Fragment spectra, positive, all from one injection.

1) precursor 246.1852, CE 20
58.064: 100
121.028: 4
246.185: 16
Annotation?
Ion formula C16H24NO+; adduct and structure open. Estimated probability 0.99.
Assigned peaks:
- 58.064 C3H8N+
- 246.185 C16H24NO+ precursor

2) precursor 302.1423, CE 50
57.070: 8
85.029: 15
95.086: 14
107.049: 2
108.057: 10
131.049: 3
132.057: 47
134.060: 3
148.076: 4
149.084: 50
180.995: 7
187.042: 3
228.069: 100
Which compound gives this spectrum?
Likely formula C14H23NO4S ([M+H]+, ion C14H24NO4S+). Estimated probability 0.93.
Candidates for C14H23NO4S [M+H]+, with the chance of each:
- Sulfonterol, CC(C)(C)NCC(O)c1ccc(O)c(CS(C)(=O)=O)c1: 0.38
- CC(NC(C)(C)C)C(O)c1ccc(O)c(S(C)(=O)=O)c1 (in silico): 0.09
- not listed: 0.53
Assigned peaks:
- 57.070 C4H9+
- 85.029 C4H5O2+
- 95.086 C7H11+
- 132.057 C9H8O+•
- 149.084 C9H11NO+•
- 228.069 C10H14NO3S+ (loss of C4H10O)

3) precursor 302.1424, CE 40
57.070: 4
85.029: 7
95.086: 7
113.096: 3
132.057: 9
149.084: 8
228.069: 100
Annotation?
Likely formula C14H23NO4S ([M+H]+, ion C14H24NO4S+). Estimated probability 0.97.
Candidates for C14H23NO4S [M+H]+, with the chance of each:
- Sulfonterol, CC(C)(C)NCC(O)c1ccc(O)c(CS(C)(=O)=O)c1: 0.40
- CC(NC(C)(C)C)C(O)c1ccc(O)c(S(C)(=O)=O)c1 (in silico): 0.09
- not listed: 0.51
Assigned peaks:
- 85.029 C4H5O2+
- 95.086 C7H11+
- 228.069 C10H14NO3S+ (loss of C4H10O)

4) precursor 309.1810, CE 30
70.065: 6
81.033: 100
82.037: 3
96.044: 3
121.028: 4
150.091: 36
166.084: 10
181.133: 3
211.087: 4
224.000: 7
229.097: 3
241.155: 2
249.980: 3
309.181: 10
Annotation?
Likely formula C16H24N2O4 ([M+H]+, ion C16H25N2O4+). Likely class: Carboxylic acids and derivatives. Estimated probability 0.91.
Candidates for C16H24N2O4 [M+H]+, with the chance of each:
- CCC(C)C(NC(=O)C1CCCN1Cc1ccco1)C(=O)O (in silico): 0.07
- CC(C)CC(NC(=O)C1CCCN1Cc1ccco1)C(=O)O (in silico): 0.04
- not listed: 0.89
Assigned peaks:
- 70.065 C4H8N+
- 81.033 C5H5O+
- 150.091 C9H12NO+
- 309.181 C16H25N2O4+ precursor

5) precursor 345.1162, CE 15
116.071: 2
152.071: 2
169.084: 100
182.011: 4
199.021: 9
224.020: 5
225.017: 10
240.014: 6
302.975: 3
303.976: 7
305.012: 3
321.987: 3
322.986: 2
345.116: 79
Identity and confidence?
Likely formula C13H22O9 ([M+Na]+, ion C13H22NaO9+). Estimated probability 0.95.
Assigned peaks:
- 169.084 C7H14NaO3+
- 199.021 C6H8NaO6+
- 345.116 C13H22NaO9+ precursor

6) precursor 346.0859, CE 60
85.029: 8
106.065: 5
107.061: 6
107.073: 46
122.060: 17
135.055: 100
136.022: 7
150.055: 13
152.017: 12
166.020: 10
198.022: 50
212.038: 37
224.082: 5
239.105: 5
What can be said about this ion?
Likely formula C16H15N3O4S ([M+H]+, ion C16H16N3O4S+). Estimated probability 0.95.
Assigned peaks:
- 85.029 C4H5O2+
- 106.065 C7H8N+
- 107.061 C6H7N2+
- 107.073 C7H9N+•
- 122.060 C7H8NO+
- 135.055 C7H7N2O+
- 136.022 C7H6NS+
- 150.055 C8H8NO2+
- 152.017 C7H6NOS+
- 198.022 C8H8NO3S+
- 212.038 C9H10NO3S+
- 224.082 C13H10N3O+

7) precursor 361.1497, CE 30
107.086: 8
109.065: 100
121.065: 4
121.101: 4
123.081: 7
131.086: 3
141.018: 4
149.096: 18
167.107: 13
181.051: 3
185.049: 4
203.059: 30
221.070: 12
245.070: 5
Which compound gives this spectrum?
Likely formula C16H24O9 ([M+H]+, ion C16H25O9+). Estimated probability 0.93.
Assigned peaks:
- 107.086 C8H11+
- 109.065 C7H9O+
- 121.065 C8H9O+
- 121.101 C9H13+
- 123.081 C8H11O+
- 149.096 C10H13O+
- 167.107 C10H15O2+

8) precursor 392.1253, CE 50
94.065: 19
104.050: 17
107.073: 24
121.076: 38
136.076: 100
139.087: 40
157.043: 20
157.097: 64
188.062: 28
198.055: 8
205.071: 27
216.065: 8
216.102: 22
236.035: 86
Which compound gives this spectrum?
Formula C16H20F3N3O3S ([M+H]+), rings plus double bonds: 7. No structure assigned.
Assigned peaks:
- 94.065 C6H8N+
- 104.050 C7H6N+
- 107.073 C7H9N+•
- 121.076 C7H9N2+
- 136.076 C8H10NO+
- 139.087 C7H11N2O+
- 157.097 C7H13N2O2+
- 188.062 C10H7FN3+
- 198.055 C12H8NO2+
- 205.071 C9H10F3NO+•
- 216.102 C13H14NO2+
- 236.035 C9H9F3NOS+

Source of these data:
Organism listed for the study: Homo sapiens
Dataset: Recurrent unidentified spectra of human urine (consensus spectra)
